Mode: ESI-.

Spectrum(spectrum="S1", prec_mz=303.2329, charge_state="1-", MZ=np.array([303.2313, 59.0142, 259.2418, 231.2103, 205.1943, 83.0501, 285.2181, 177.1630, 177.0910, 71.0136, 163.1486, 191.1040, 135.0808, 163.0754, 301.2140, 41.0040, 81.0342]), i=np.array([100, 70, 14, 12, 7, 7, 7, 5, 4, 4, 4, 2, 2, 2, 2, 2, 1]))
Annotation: C20H32O2, seen as [M-H]-: FA 20:4. (fatty acid). Eluted at 0.6 min. Energy setting: 30.

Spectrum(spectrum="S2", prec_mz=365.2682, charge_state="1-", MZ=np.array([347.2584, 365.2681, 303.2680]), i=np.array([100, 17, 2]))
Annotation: Likely formula C22H38O4 ([M-H]-, ion C22H37O4-). Likely class: Fatty Acyls. (p = 0.99). Eluted at 0.6 min. Energy setting: 30.

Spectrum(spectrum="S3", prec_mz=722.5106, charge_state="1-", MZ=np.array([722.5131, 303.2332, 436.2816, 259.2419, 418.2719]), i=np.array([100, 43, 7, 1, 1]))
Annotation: Likely formula C41H74NO7P ([M-H]-, ion C41H73NO7P-). Likely class: Glycerophospholipids. (p = 0.99). Eluted at 0.6 min. Energy setting: 30.

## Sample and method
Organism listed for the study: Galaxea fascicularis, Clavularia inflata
Instrument: ABI Sciex 6600 TripleTOF
Study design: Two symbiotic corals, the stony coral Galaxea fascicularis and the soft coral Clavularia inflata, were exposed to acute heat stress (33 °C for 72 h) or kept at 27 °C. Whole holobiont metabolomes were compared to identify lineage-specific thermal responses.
Run details: time: 72 h; method: HILIC, negative mode; material: whole coral holobiont; treatment: heat stress (33 °C); chromatography: HILIC; ACQUITY UPLC BEH Amide (100 x 2.1mm,1.7um)
Study: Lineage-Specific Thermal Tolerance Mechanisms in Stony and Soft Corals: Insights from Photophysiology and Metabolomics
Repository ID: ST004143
